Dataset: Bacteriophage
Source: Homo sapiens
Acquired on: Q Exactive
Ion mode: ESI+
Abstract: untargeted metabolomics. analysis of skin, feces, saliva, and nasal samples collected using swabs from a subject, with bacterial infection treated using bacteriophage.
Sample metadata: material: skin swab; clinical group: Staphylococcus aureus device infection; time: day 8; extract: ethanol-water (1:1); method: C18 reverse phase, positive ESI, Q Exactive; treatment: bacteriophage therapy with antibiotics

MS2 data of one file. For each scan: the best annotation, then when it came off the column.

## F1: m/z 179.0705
81.0701	4 <C6H9+>
95.0858	4 <C7H11+>
105.0700	4 <C8H9+>
119.0855	4
121.0287	6 <C7H5O2+>
133.1014	4
135.0442	65 <C8H7O2+>
137.0966	3
161.1329	6
179.0706	100 <C10H11O3+ (precursor)>
## F2: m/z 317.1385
167.0704	18 <C9H11O3+>
175.0762	12 <C11H11O2+>
187.0754	17 <C12H11O2+>
188.0831	17 <C12H12O2+•>
193.0865	19 <C11H13O3+>
205.0864	12 <C12H13O3+>
219.1016	11 <C13H15O3+>
220.1102	48 <C13H16O3+•>
285.1128	23 <C17H17O4+>
317.1394	100 <C18H21O5+ (precursor)>
## F3: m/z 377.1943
71.0497	4 <C4H7O+>
95.0858	4 <C7H11+>
99.0443	9 <C5H7O2+>
107.0858	6 <C8H11+>
125.0963	10 <C8H13O+>
127.1122	11 <C8H15O+>
147.1169	5 <C11H15+>
155.1071	6 <C9H15O2+>
261.1104	5 <C13H18NaO4+>
377.1941	100 <C19H30NaO6+ (precursor)>
## F4: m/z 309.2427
57.0705	16 <C4H9+>
69.0703	24 <C5H9+>
81.0702	39 <C6H9+>
83.0858	14 <C6H11+>
93.0701	14 <C7H9+>
95.0857	26 <C7H11+>
123.0805	31 <C8H11O+>
291.1963	24
291.2321	20 <C19H31O2+>
309.2432	100 <C19H33O3+ (precursor)>
## F5: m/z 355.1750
93.0701	41 <C7H9+>
95.0493	71 <C6H7O+>
105.0699	36 <C8H9+>
117.0700	38 <C9H9+>
131.0855	56 <C10H11+>
133.1014	100 <C10H13+>
135.0807	34 <C9H11O+>
157.1015	38 <C12H13+>
175.1123	100 <C12H15O+>
235.1322	41
## F6: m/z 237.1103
95.0492	3 <C6H7O+>
99.0440	12 <C5H7O2+>
109.0650	5 <C7H9O+>
135.0440	3 <C8H7O2+>
149.0688	5
173.0962	4
177.0913	6 <C11H13O2+>
191.1065	5
219.1022	12
237.1114	100 <C11H18NaO4+ (precursor)>
## F7: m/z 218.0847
67.0547	9 <C5H7+>
81.0703	14 <C6H9+>
87.0265	32 <C4H7S+>
95.0857	64 <C7H11+>
115.0578	20 <C6H11S+>
120.0812	8 <C8H10N+>
123.0809	18 <C8H11O+>
129.0733	45 <C7H13S+>
194.9436	5
218.0851	100 <C9H16NO3S+ (precursor)>
## F8: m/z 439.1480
85.0400	3
149.0600	1
229.0579	2
233.0789	79 <C11H14NaO4+>
317.1115	33 <C14H18N2NaO5+>
422.1224	1
439.1483	100 <C21H24N2NaO7+ (precursor)>
## F9: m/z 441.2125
81.0703	19 <C6H9+>
91.0543	16 <C7H7+>
95.0494	65 <C6H7O+>
117.0701	100 <C9H9+>
121.0650	17 <C8H9O+>
131.0857	24 <C10H11+>
143.0857	93 <C11H11+>
159.1171	23 <C12H15+>
183.1167	24 <C14H15+>
201.1275	50 <C14H17O+>
## F10: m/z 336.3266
67.0547	45 <C5H7+>
69.0703	63 <C5H9+>
81.0702	94 <C6H9+>
83.0858	65 <C6H11+>
95.0857	100 <C7H11+>
97.1014	58 <C7H13+>
109.1014	71 <C8H13+>
301.2896	54 <C22H37+>
319.3001	88 <C22H39O+>
336.3270	68 <C22H42NO+ (precursor)>
## F11: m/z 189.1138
56.9653	3
97.9914	4
107.0606	3 <C6H7N2+>
116.0023	2
121.9733	2
136.9598	2
148.0869	12 <C8H10N3+>
162.1017	2
172.0866	8 <C10H10N3+>
189.1140	100 <C10H13N4+ (precursor)>
## F12: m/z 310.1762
60.0814	1
85.0399	6 <C3H5N2O+>
87.0554	4
104.1071	100 <C5H14NO+>
105.0335	5 <C7H5O+>
113.0283	1
200.8688	1
250.1140	10
251.1030	3
310.1759	46 <C15H24N3O4+ (precursor)>
## F13: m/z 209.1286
103.0754	17 <C5H11O2+>
108.0808	27 <C7H10N+>
109.0649	14 <C7H9O+>
148.1121	49 <C10H14N+>
149.0963	63 <C10H13O+>
151.0755	21 <C9H11O2+>
166.1228	100 <C10H16NO+>
177.0549	14
192.1024	23 <C11H14NO2+>
203.9387	18
## F14: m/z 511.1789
127.0368	2 <C4H8NaO3+>
169.0475	2 <C6H10NaO4+>
173.0418	1 <C5H10NaO5+>
215.0526	3 <C7H12NaO6+>
216.0761	14 <C11H13NaO3+•>
217.0839	4 <C11H14NaO3+>
229.0687	2 <C8H14NaO6+>
317.0847	25 <C11H18NaO9+>
379.1360	4 <C17H24NaO8+>
511.1794	100 <C22H32NaO12+ (precursor)>
## F15: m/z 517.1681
99.9714	2
142.0859	2
189.0527	15 <C9H10NaO3+>
234.0864	4 <C11H15NaO4+•>
235.0586	4 <C10H12NaO5+>
250.0818	16 <C11H15NaO5+•>
251.0897	16 <C11H16NaO5+>
289.0682	5 <C13H14NaO6+>
403.3380	2
517.1687	100 <C24H30NaO11+ (precursor)>
## F16: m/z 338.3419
57.0705	33 <C4H9+>
69.0703	42 <C5H9+>
71.0860	25 <C5H11+>
81.0702	29 <C6H9+>
83.0858	51 <C6H11+>
95.0857	33 <C7H11+>
97.1014	52 <C7H13+>
303.3051	30 <C22H39+>
321.3157	35 <C22H41O+>
338.3423	100 <C22H44NO+ (precursor)>
## F17: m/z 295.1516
125.0598	15 <C7H9O2+>
127.1119	11 <C8H15O+>
191.1069	7 <C12H15O2+>
209.1177	42 <C12H17O3+>
211.0758	18
237.0914	14
251.1074	7
253.0867	10
277.1219	30
295.1532	100 <C14H24NaO5+ (precursor)>
## F18: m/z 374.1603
57.0705	5 <C4H9+>
71.0860	4 <C5H11+>
86.0604	14
105.0337	69 <C7H5O+>
163.0757	100 <C10H11O2+>
172.9431	9
177.0548	6 <C10H9O3+>
190.9532	10
356.1943	3
369.1622	8
## F19: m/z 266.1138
87.0442	10 <C4H7O2+>
99.0555	17 <C4H7N2O+>
108.0446	16 <C6H6NO+>
140.0706	7 <C7H10NO2+>
168.0657	69 <C8H10NO3+>
180.0662	28 <C9H10NO3+>
192.0895	7 <C10H12N2O2+•>
206.0794	14
223.1085	11 <C11H15N2O3+>
266.1133	100 <C12H16N3O4+ (precursor)>
## F20: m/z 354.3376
57.0705	65 <C4H9+>
69.0703	68 <C5H9+>
71.0860	70 <C5H11+>
81.0702	71 <C6H9+>
83.0858	92 <C6H11+>
95.0857	82 <C7H11+>
97.1014	100 <C7H13+>
111.1170	65 <C8H15+>
319.2993	36 <C22H39O+>
354.3376	44 <C22H44NO2+ (precursor)>
## F21: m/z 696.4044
70.0656	63 <C4H8N+>
81.0337	11 <C5H5O+>
83.0495	12 <C5H7O+>
86.0967	100 <C5H12N+>
89.0600	22
112.0871	11 <C5H10N3+>
115.0869	14 <C5H11N2O+>
133.0860	14
140.0816	13 <C6H10N3O+>
255.1450	33
## F22: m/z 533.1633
58.0892	2
63.9096	2
167.0704	5 <C9H11O3+>
205.0474	44 <C9H10NaO4+>
267.0846	22 <C11H16NaO6+>
289.0678	4 <C13H14NaO6+>
340.1889	3
383.1583	3
522.4189	3
533.1636	100 <C24H30NaO12+ (precursor)>
## F23: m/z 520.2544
57.0341	2
59.0497	42 <C3H7O+>
89.0599	4
105.0336	29 <C7H5O+>
117.0912	19 <C6H13O2+>
149.0240	5 <C8H5O3+>
149.0600	12 <C9H9O2+>
163.0756	100 <C10H11O2+>
184.0738	11 <C9H12O4+•>
207.0663	5 <C11H11O4+>
## F24: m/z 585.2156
81.0342	5 <C5H5O+>
125.0213	6 <C4H6NaO3+>
153.0528	6 <C6H10NaO3+>
169.0467	8 <C6H10NaO4+>
189.0521	13 <C9H10NaO3+>
213.0739	15 <C8H14NaO5+>
250.0818	14 <C11H15NaO5+•>
341.1239	5 <C16H21O8+>
357.1177	26 <C16H21O9+>
585.2160	100 <C25H38NaO14+ (precursor)>

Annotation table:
F1 (179.0705): Ion formula C10H11O3+; adduct and structure open. RT 4.1 min.
F2 (317.1385): Formula only (level 4): ion C18H21O5+; adduct uncertain. RT 2.6 min.
F3 (377.1943): Ion formula C19H30NaO6+; adduct and structure open. This ion alone may not settle the call. RT 3.9 min.
F4 (309.2427): Level 3: related to FA 18:3;O, with +CH2 (+14.0157 Da). Formula C19H32O3, [M+H]+. Treat the relationship as a lead only. RT 4.8 min.
F5 (355.1750): Ion C18H27O7+, likely [M+H]+ of C18H26O7; structure open. RT 4.0 min.
F6 (237.1103): Ion formula C11H18NaO4+; adduct and structure open. This ion alone may not settle the call. RT 2.1 min.
F7 (218.0847): Ion formula C9H16NO3S+; adduct and structure open. RT 1.3 min.
F8 (439.1480): Ion C21H24N2NaO7+, likely [M+Na]+ of C21H24N2O7; structure open. RT 4.1 min.
F9 (441.2125): Ion C22H33O9+, likely [M+H]+ of C22H32O9; structure open. RT 4.1 min.
F10 (336.3266): Ion C22H42NO+, likely [M+H]+ of C22H41NO; structure open. RT 6.0 min.
F11 (189.1138): Ion formula C10H13N4+; adduct and structure open. May be an in-source fragment. RT 10.2 min.
F12 (310.1762): Formula C15H23N3O4 ([M+H]+), rings plus double bonds: 6. No structure assigned. RT 2.2 min.
F13 (209.1286): Best ion formula, uncertain: C11H17N2O2+. RT 1.1 min.
F14 (511.1789): Ion C22H32NaO12+, likely [M+Na]+ of C22H32O12; structure open. RT 2.9 min.
Possible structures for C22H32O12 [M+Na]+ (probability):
C=CCc1cc(OC)c(OC2OC(COC3OCC(O)(CO)C3O)C(O)C(O)C2O)c(OC)c1 (in silico), p=6%
CC=Cc1cc(OC)c(OC2OC(COC3OCC(O)C(O)C3O)C(O)C(O)C2O)c(OC)c1, p=4%
something else, p=90%
F15 (517.1681): Ion C24H30NaO11+, likely [M+Na]+ of C24H30O11; structure open. RT 2.9 min.
Possible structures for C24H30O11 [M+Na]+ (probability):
COc1cc(CC(O)CO)cc(OC)c1OC1OC(COC(=O)c2ccccc2)C(O)C(O)C1O (in silico), p=13%
something else, p=87%
F16 (338.3419): FA 22:1 amide, C22H43NO, [M+H]+ (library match). RT 7.3 min.
F17 (295.1516): Ion formula C14H24NaO5+; adduct and structure open. This ion alone may not settle the call. RT 2.5 min.
F18 (374.1603): Ion C20H24NO6+, likely [M+NH4]+ of C20H20O6; structure open. Likely class: Benzene and substituted derivatives. RT 5.3 min.
F19 (266.1138): Best ion formula, uncertain: C12H16N3O4+. This ion alone may not settle the call. RT 0.6 min.
F20 (354.3376): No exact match. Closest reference: FA 22:1 amide ([M+H]+ 338.3417), shifted by +15.9949 (+O). So [M+H]+ of C22H43NO2. Treat the relationship as a lead only. RT 6.4 min.
F21 (696.4044): Ion C31H54N9O9+, likely [M+H]+ of C31H53N9O9; structure open. RT 2.8 min.
F22 (533.1633): Ion C24H30NaO12+, likely [M+Na]+ of C24H30O12; structure open. RT 2.5 min.
Possible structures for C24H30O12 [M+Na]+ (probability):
COc1cc(C(O)C(O)CO)cc(OC)c1OC1OC(COC(=O)c2ccccc2)C(O)C(O)C1O (in silico), p=15%
something else, p=85%
F23 (520.2544): Ion C27H38NO9+, likely [M+NH4]+ of C27H34O9; structure open. RT 5.1 min.
F24 (585.2156): Ion C25H38NaO14+, likely [M+Na]+ of C25H38O14; structure open. RT 2.8 min.
Possible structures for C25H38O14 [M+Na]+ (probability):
CCOC(=O)CC(C)(O)CC(=O)OCC1OC(Oc2c(OC)cc(CC(O)CO)cc2OC)C(O)C(O)C1O (in silico), p=18%
something else, p=82%
